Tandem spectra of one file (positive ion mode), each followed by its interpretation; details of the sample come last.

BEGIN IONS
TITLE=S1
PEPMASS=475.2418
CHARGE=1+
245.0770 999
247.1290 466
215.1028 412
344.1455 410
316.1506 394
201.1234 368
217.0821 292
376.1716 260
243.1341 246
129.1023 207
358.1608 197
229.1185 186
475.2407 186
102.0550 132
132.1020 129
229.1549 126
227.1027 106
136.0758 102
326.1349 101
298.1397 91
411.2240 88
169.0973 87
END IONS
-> C20H35N4O9+; most likely C20H34N4O9 as [M+H]+. No structure assigned. Class: Polypeptides. Eluted at 105 s.
Assigned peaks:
  102.0550 C4H8NO2+
  132.1020 C6H14NO2+
  136.0758 C8H10NO+
  169.0973 C8H13N2O2+
  201.1234 C9H17N2O3+
  215.1028 C9H15N2O4+
  217.0821 C8H13N2O5+
  227.1027 C10H15N2O4+
  229.1185 C10H17N2O4+
  229.1549 C11H21N2O3+
  243.1341 C11H19N2O4+
  245.0770 C9H13N2O6+
  247.1290 C10H19N2O5+
  298.1397 C13H20N3O5+
  316.1506 C13H22N3O6+
  326.1349 C14H20N3O6+
  344.1455 C14H22N3O7+
  358.1608 C15H24N3O7+
  376.1716 C15H26N3O8+ (loss of C5H9NO)
  411.2240 C19H31N4O6+ (loss of CH2O2 + H2O)
  475.2407 C20H35N4O9+ precursor

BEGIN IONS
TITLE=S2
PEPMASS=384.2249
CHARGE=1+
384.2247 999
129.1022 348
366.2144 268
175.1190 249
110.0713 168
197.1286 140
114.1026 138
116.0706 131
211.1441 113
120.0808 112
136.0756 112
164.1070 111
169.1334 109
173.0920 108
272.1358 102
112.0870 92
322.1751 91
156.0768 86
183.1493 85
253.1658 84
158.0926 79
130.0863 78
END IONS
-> Tentative composition C17H30N5O5+. This ion alone may not settle the call. Eluted at 106 s.
Assigned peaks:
  110.0713 C5H8N3+
  112.0870 C5H10N3+
  114.1026 C5H12N3+
  116.0706 C5H10NO2+
  130.0863 C6H12NO2+
  136.0756 C8H10NO+
  156.0768 C6H10N3O2+
  158.0926 C6H12N3O2+
  164.1070 C10H14NO+
  169.1334 C9H17N2O+
  173.0920 C7H13N2O3+
  175.1190 C6H15N4O2+
  183.1493 C10H19N2O+
  197.1286 C10H17N2O2+
  211.1441 C11H19N2O2+
  253.1658 C12H21N4O2+
  272.1358 C10H18N5O4+
  322.1751 C16H24N3O4+ (loss of CH6N2O)
  366.2144 C17H28N5O4+ (loss of H2O)
  384.2247 C17H30N5O5+ precursor

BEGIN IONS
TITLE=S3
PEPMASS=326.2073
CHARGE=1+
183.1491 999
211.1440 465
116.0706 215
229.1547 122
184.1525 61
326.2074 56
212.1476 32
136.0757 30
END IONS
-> C16H28N3O4+; most likely C16H27N3O4 as [M+H]+. No structure assigned. Eluted at 108 s.
Assigned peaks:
  116.0706 C5H10NO2+
  183.1491 C10H19N2O+
  211.1440 C11H19N2O2+
  229.1547 C11H21N2O3+ (loss of C5H7NO)
  326.2074 C16H28N3O4+ precursor
Chance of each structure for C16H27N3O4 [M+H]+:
  Pro-Ile-Pro, CCC(C)C(NC(=O)C1CCCN1)C(=O)N1CCCC1C(=O)O 0.47
  Pro-Leu-Pro, CC(C)CC(NC(=O)C1CCCN1)C(=O)N1CCCC1C(=O)O 0.14
  other 0.39

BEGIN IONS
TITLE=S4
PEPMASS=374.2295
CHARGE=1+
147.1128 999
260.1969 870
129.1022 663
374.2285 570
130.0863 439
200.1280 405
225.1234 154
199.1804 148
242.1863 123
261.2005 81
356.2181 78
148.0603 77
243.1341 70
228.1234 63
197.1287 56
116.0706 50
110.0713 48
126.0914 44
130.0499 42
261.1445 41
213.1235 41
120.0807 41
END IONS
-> C17H32N3O6+; most likely C17H31N3O6 as [M+H]+. No structure assigned. Eluted at 111 s.
Assigned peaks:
  110.0713 C5H8N3+
  116.0706 C5H10NO2+
  126.0914 C7H12NO+
  130.0499 C5H8NO3+
  130.0863 C6H12NO2+
  147.1128 C6H15N2O2+
  148.0603 C5H10NO4+
  197.1287 C10H17N2O2+
  199.1804 C11H23N2O+
  200.1280 C10H18NO3+
  213.1235 C10H17N2O3+
  225.1234 C11H17N2O3+
  228.1234 C11H18NO4+
  242.1863 C12H24N3O2+
  243.1341 C11H19N2O4+
  260.1969 C12H26N3O3+
  261.1445 C11H21N2O5+
  356.2181 C17H30N3O5+ (loss of H2O)
  374.2285 C17H32N3O6+ precursor

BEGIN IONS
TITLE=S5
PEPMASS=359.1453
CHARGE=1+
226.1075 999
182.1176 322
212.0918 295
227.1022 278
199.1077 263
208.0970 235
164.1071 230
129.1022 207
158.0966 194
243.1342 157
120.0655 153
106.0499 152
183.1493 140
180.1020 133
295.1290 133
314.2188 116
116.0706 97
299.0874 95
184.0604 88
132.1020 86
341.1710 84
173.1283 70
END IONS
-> Tentative composition C15H23N2O8+. This ion alone may not settle the call. Eluted at 113 s.
Assigned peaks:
  106.0499 C3H8NO3+
  116.0706 C5H10NO2+
  132.1020 C6H14NO2+
  158.0966 C11H12N+
  164.1071 C10H14NO+
  173.1283 C8H17N2O2+
  180.1020 C10H14NO2+
  182.1176 C10H16NO2+
  183.1493 C10H19N2O+
  184.0604 C8H10NO4+
  199.1077 C9H15N2O3+
  208.0970 C11H14NO3+
  212.0918 C10H14NO4+
  226.1075 C11H16NO4+
  227.1022 C10H15N2O4+
  243.1342 C11H19N2O4+
  295.1290 C14H19N2O5+ (loss of CH2O2 + H2O)
  299.0874 C12H15N2O7+ (loss of C3H8O)

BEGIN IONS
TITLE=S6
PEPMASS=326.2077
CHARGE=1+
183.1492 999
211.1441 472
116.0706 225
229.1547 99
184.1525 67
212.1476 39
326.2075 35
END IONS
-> C16H28N3O4+; most likely C16H27N3O4 as [M+H]+. No structure assigned. Eluted at 113 s.
Assigned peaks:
  116.0706 C5H10NO2+
  183.1492 C10H19N2O+
  211.1441 C11H19N2O2+
  229.1547 C11H21N2O3+ (loss of C5H7NO)
  326.2075 C16H28N3O4+ precursor
Chance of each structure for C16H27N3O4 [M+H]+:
  Pro-Ile-Pro, CCC(C)C(NC(=O)C1CCCN1)C(=O)N1CCCC1C(=O)O 0.47
  Pro-Leu-Pro, CC(C)CC(NC(=O)C1CCCN1)C(=O)N1CCCC1C(=O)O 0.14
  other 0.39

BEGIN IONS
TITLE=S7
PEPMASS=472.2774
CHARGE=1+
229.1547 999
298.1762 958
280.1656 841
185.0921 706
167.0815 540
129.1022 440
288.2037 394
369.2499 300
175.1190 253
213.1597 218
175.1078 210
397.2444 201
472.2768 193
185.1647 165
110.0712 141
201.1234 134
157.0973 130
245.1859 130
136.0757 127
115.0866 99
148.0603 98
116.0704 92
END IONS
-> C21H38N5O7+; most likely C21H37N5O7 as [M+H]+. No structure assigned. Eluted at 113 s.
Assigned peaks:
  110.0712 C5H8N3+
  115.0866 C5H11N2O+
  116.0704 C5H10NO2+
  136.0757 C8H10NO+
  148.0603 C5H10NO4+
  157.0973 C7H13N2O2+
  167.0815 C8H11N2O2+
  175.1078 C7H15N2O3+
  175.1190 C6H15N4O2+
  185.0921 C8H13N2O3+
  185.1647 C10H21N2O+
  201.1234 C9H17N2O3+
  213.1597 C11H21N2O2+
  229.1547 C11H21N2O3+
  245.1859 C12H25N2O3+
  280.1656 C14H22N3O3+
  288.2037 C12H26N5O3+
  298.1762 C14H24N3O4+
  369.2499 C18H33N4O4+
  397.2444 C19H33N4O5+ (loss of C2H5NO2)
  472.2768 C21H38N5O7+ precursor

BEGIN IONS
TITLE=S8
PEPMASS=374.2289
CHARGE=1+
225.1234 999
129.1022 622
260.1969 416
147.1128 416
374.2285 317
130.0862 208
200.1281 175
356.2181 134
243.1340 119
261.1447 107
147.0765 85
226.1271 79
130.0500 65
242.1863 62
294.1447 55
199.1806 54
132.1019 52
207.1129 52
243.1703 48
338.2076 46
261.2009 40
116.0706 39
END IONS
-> C17H32N3O6+; most likely C17H31N3O6 as [M+H]+. No structure assigned. Eluted at 116 s.
Assigned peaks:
  130.0500 C5H8NO3+
  130.0862 C6H12NO2+
  132.1019 C6H14NO2+
  147.0765 C5H11N2O3+
  147.1128 C6H15N2O2+
  199.1806 C11H23N2O+
  200.1281 C10H18NO3+
  225.1234 C11H17N2O3+
  242.1863 C12H24N3O2+
  243.1340 C11H19N2O4+
  243.1703 C12H23N2O3+
  260.1969 C12H26N3O3+
  261.1447 C11H21N2O5+
  294.1447 C14H20N3O4+ (loss of C3H12O2)
  338.2076 C17H28N3O4+ (loss of 2 H2O)
  356.2181 C17H30N3O5+ (loss of H2O)
  374.2285 C17H32N3O6+ precursor

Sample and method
Source: Paenibacillus sp. OV031
MS platform: Q Exactive
Study design: Bacterial isolates from Populus trees were each grown in R2A medium, and their culture supernatants were profiled by LC-MS/MS. The study surveys the metabolite output of 153 isolates, with culture medium blanks as controls.
Extract: methanol-water (1:1)
Method: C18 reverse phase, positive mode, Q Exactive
Strain: Paenibacillus sp. OV031
Medium: R2A
Material: culture supernatant
Project: Populus trees 153 microbial isolates
Keywords: Populus tree, Plant-microbiome
MassIVE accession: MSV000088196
